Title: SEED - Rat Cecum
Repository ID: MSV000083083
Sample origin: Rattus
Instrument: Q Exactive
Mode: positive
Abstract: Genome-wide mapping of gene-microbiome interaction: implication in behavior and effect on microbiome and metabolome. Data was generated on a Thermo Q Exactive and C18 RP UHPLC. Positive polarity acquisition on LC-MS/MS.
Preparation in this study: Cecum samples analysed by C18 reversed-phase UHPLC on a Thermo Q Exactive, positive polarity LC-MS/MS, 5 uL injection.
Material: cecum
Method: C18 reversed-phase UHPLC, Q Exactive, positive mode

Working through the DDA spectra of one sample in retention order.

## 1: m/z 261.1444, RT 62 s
84.0445 (rel. 410) <C4H6NO+>
86.0965 (rel. 1000) <C5H12N+>
130.0498 (rel. 72) <C5H8NO3+>
132.1021 (rel. 642) <C6H14NO2+>
169.0605 (rel. 41)
198.1130 (rel. 93) <C10H16NO3+ (CH5NO2 lost)>
261.1456 (rel. 44) <C11H21N2O5+ precursor>
Best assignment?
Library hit: gamma-Glutamylleucine; C11H20N2O5; [M+H]+; CC(C)CC(N=C(O)CCC(N)C(=O)O)C(=O)O. Regioisomers cannot be ruled out by MS2. Class: Organic acids and derivatives > Carboxylic acids and derivatives.

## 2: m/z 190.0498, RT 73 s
112.9102 (rel. 15)
128.9972 (rel. 15)
162.0549 (rel. 1000) <C9H8NO2+ (CO lost)>
163.0583 (rel. 70)
183.8136 (rel. 17)
190.0498 (rel. 666) <C10H8NO3+ precursor>
What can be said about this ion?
C10H8NO3+; most likely C10H7NO3 as [M+H]+. No structure assigned. Estimated probability 0.90.
Chance of each structure for C10H7NO3 [M+H]+: Kynurenic acid, O=C(O)c1cc(=O)c2ccccc2[nH]1 38% | (8-hydroxyquinolin-2-yl) formate, O=COc1ccc2cccc(O)c2n1 6% | something else 56%

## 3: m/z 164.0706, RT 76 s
111.8525 (rel. 11)
122.0601 (rel. 101) <C7H8NO+ (C2H2O lost)>
123.0440 (rel. 70) <C7H7O2+ (C2H3N lost)>
137.0598 (rel. 181) <C8H9O2+ (HCN lost)>
139.9824 (rel. 15)
146.0602 (rel. 102) <C9H8NO+ (H2O lost)>
164.0706 (rel. 1000) <C9H10NO2+ precursor>
What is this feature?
Composition C9H10NO2+; not identified further. Estimated probability 1.00.

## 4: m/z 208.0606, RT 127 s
84.9599 (rel. 172)
102.9700 (rel. 33)
149.0598 (rel. 161) <C9H9O2+ (CHNO2 lost)>
162.0549 (rel. 1000) <C9H8NO2+ (CH2O2 lost)>
208.0605 (rel. 164) <C10H10NO4+ precursor>
Identity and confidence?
C10H10NO4+; most likely C10H9NO4 as [M+H]+. No structure assigned. Estimated probability 0.91.

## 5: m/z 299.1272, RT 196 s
107.0490 (rel. 978) <C7H7O+ from *Cc1cccc(O)c1>
113.0254 (rel. 103)
124.9073 (rel. 115)
133.0651 (rel. 450) <C9H9O+>
145.0655 (rel. 167) <C10H9O+>
187.0757 (rel. 241) <C12H11O2+>
239.1080 (rel. 138)
253.0873 (rel. 122)
263.1064 (rel. 853) <C18H15O2+ (2 H2O lost)>
281.1163 (rel. 1000) <C18H17O3+ (H2O lost)>
Which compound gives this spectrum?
Putatively Enterolactone (C18H18O4, [M+H]+): O=C1OCC(Cc2cccc(O)c2)C1Cc1cccc(O)c1

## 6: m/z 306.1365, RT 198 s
55.0185 (rel. 36) <C3H3O+>
55.0548 (rel. 24)
67.0546 (rel. 31) <C5H7+>
71.0793 (rel. 25)
87.0264 (rel. 127) <C4H7S+>
95.0855 (rel. 330) <C7H11+>
100.0216 (rel. 149) <C4H6NS+>
114.0546 (rel. 37) <C5H8NO2+>
120.0799 (rel. 29)
121.1012 (rel. 34) <C9H13+>
124.0754 (rel. 41) <C7H10NO+>
146.0269 (rel. 750) <C5H8NO2S+>
149.0961 (rel. 34) <C10H13O+>
153.0737 (rel. 103) <C9H13S+>
158.0268 (rel. 58) <C6H8NO2S+>
166.0863 (rel. 56) <C9H12NO2+>
172.0430 (rel. 121) <C7H10NO2S+>
180.1022 (rel. 402) <C10H14NO2+>
181.1055 (rel. 40)
182.1000 (rel. 60) <C10H16NS+>
201.0941 (rel. 596) <C10H17O2S+>
224.1111 (rel. 32) <C12H18NOS+ (CH6O4 lost)>
228.1052 (rel. 606) <C11H18NO2S+ (C2H6O3 lost)>
242.1215 (rel. 133) <C12H20NO2S+ (CH2O2 + H2O lost)>
245.1653 (rel. 45)
288.1258 (rel. 434) <C13H22NO4S+ (H2O lost)>
289.1303 (rel. 34)
306.1362 (rel. 1000) <C13H24NO5S+ precursor>
Best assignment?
C13H24NO5S+; most likely C13H23NO5S as [M+H]+. No structure assigned. Class: Carboxylic acids and derivatives. Estimated probability 0.98.

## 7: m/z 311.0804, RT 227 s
68.0498 (rel. 45)
108.0443 (rel. 392) <C6H6NO+>
140.8204 (rel. 33)
156.0114 (rel. 565) <C6H6NO2S+ from *S(=O)(=O)c1ccc(N)cc1>
156.0768 (rel. 833) <C6H10N3O2+ from *Nc1cc(OC)nc(OC)n1>
173.0583 (rel. 42)
195.0554 (rel. 36)
218.0234 (rel. 68) <C6H8N3O4S+ from *S(=O)(=O)Nc1cc(OC)nc(OC)n1>
236.8107 (rel. 34)
245.1034 (rel. 219) <C12H13N4O2+ (H2O2S lost)>
311.0802 (rel. 1000) <C12H15N4O4S+ precursor>
Which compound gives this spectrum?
[M+H]+ of Sulfadimethoxine (C12H14N4O4S); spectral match. COc1cc(NS(=O)(=O)c2ccc(N)cc2)nc(OC)n1

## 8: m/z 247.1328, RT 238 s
71.0496 (rel. 75) <C4H7O+>
91.0542 (rel. 55) <C7H7+>
99.0440 (rel. 435) <C5H7O2+>
101.0597 (rel. 161) <C5H9O2+>
105.0697 (rel. 51) <C8H9+>
119.0856 (rel. 191) <C9H11+>
121.0651 (rel. 68) <C8H9O+>
131.0851 (rel. 70) <C10H11+>
133.0647 (rel. 64) <C9H9O+>
137.0593 (rel. 44) <C8H9O2+>
145.0650 (rel. 236) <C10H9O+>
147.0800 (rel. 56) <C10H11O+>
149.0598 (rel. 85) <C9H9O2+ (C6H10O lost)>
159.0807 (rel. 68) <C11H11O+ (C4H8O2 lost)>
159.1169 (rel. 275) <C12H15+ (C3H4O3 lost)>
169.1014 (rel. 83) <C13H13+ (C2H6O3 lost)>
172.0885 (rel. 84)
173.0971 (rel. 124)
173.1323 (rel. 55) <C13H17+ (C2H2O3 lost)>
183.1172 (rel. 162) <C14H15+ (CH2O2 + H2O lost)>
185.0965 (rel. 306) <C13H13O+ (C2H6O2 lost)>
186.1047 (rel. 47)
187.1115 (rel. 691) <C13H15O+ (C2H4O2 lost)>
201.1272 (rel. 519) <C14H17O+ (CH2O2 lost)>
211.1113 (rel. 72) <C15H15O+ (2 H2O lost)>
229.1222 (rel. 1000) <C15H17O2+ (H2O lost)>
230.1248 (rel. 60)
247.1317 (rel. 487) <C15H19O3+ precursor>
What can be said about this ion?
Composition C15H19O3+; not identified further. Estimated probability 1.00.

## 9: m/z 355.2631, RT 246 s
81.0700 (rel. 76) <C6H9+>
93.0701 (rel. 86) <C7H9+>
95.0854 (rel. 86) <C7H11+>
105.0699 (rel. 76) <C8H9+>
107.0856 (rel. 156) <C8H11+>
123.9032 (rel. 33)
131.0856 (rel. 53) <C10H11+>
133.1012 (rel. 76) <C10H13+>
135.1167 (rel. 52) <C10H15+>
145.1009 (rel. 51) <C11H13+>
147.1166 (rel. 67) <C11H15+>
157.1003 (rel. 46) <C12H13+>
159.1169 (rel. 303) <C12H15+>
161.1320 (rel. 150) <C12H17+>
164.1280 (rel. 35)
173.1325 (rel. 60) <C13H17+>
175.1466 (rel. 41)
185.1336 (rel. 38)
199.1486 (rel. 58) <C15H19+>
201.1640 (rel. 52) <C15H21+>
213.1639 (rel. 197) <C16H21+>
227.1784 (rel. 61) <C17H23+>
241.1967 (rel. 52)
245.1502 (rel. 42)
273.1854 (rel. 50) <C18H25O2+ (C6H10 lost)>
298.6898 (rel. 39)
302.8963 (rel. 36)
355.2630 (rel. 1000) <C24H35O2+ precursor>
Identity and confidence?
Composition C24H35O2+; not identified further. Class: Steroids and steroid derivatives. Estimated probability 1.00.

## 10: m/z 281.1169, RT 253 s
105.0698 (rel. 43) <C8H9+>
107.0491 (rel. 63) <C7H7O+>
121.0646 (rel. 10)
131.0494 (rel. 11)
133.0647 (rel. 1000) <C9H9O+>
134.0681 (rel. 43)
135.0441 (rel. 19)
149.0596 (rel. 93) <C9H9O2+>
217.1015 (rel. 12)
235.1115 (rel. 24)
245.0957 (rel. 61) <C18H13O+ (2 H2O lost)>
248.0833 (rel. 19)
263.1064 (rel. 149) <C18H15O2+ (H2O lost)>
264.1099 (rel. 16)
281.1168 (rel. 190) <C18H17O3+ precursor>
What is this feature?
Composition C18H17O3+; not identified further. Class: Furanoid lignans. Estimated probability 0.98.
Chance of each structure for C18H18O4 [M+H-H2O]+: Enterolactone, O=C1OCC(Cc2cccc(O)c2)C1Cc1cccc(O)c1 30% | something else 70%

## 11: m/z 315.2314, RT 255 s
81.0699 (rel. 128) <C6H9+>
93.0698 (rel. 81) <C7H9+>
95.0853 (rel. 167) <C7H11+>
105.0698 (rel. 111) <C8H9+>
107.0854 (rel. 191) <C8H11+>
109.1011 (rel. 173) <C8H13+>
119.0854 (rel. 108) <C9H11+>
121.1010 (rel. 159) <C9H13+>
123.1167 (rel. 87) <C9H15+>
131.0856 (rel. 76) <C10H11+>
133.1010 (rel. 117) <C10H13+>
135.1165 (rel. 121) <C10H15+>
145.1011 (rel. 96) <C11H13+>
147.1170 (rel. 111) <C11H15+>
149.1322 (rel. 82) <C11H17+>
153.0907 (rel. 48)
157.1008 (rel. 37) <C12H13+>
159.1166 (rel. 112) <C12H15+>
161.1324 (rel. 213) <C12H17+>
163.1485 (rel. 48) <C12H19+>
173.1317 (rel. 136) <C13H17+>
175.1481 (rel. 129) <C13H19+>
185.1324 (rel. 72) <C14H17+>
199.1475 (rel. 80) <C15H19+>
227.1796 (rel. 45) <C17H23+ (C4H8O2 lost)>
255.2107 (rel. 323) <C19H27+ (C2H4O2 lost)>
297.2204 (rel. 115) <C21H29O+ (H2O lost)>
315.2316 (rel. 1000) <C21H31O2+ precursor>
Best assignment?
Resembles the [M+H-H2O]+ spectrum of Androsterone (CC12CCC3C(CCC4CC(O)CCC43C)C1CCC2=O, m/z 273.2213); the precursor differs by +C2H2O. That gives C21H31O2+. Most simply an acetyl group added, position undetermined. The scaffold is a hypothesis.

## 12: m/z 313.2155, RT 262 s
58.9170 (rel. 58)
81.0699 (rel. 77) <C6H9+>
85.0648 (rel. 81) <C5H9O+>
95.0855 (rel. 74) <C7H11+>
171.1174 (rel. 136) <C13H15+>
183.1169 (rel. 111) <C14H15+>
211.1469 (rel. 86)
248.8997 (rel. 121)
253.1941 (rel. 140) <C19H25+ (C2H4O2 lost)>
295.2043 (rel. 126)
313.2151 (rel. 1000) <C21H29O2+ precursor>
What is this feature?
Composition C21H29O2+; not identified further. Estimated probability 1.00.
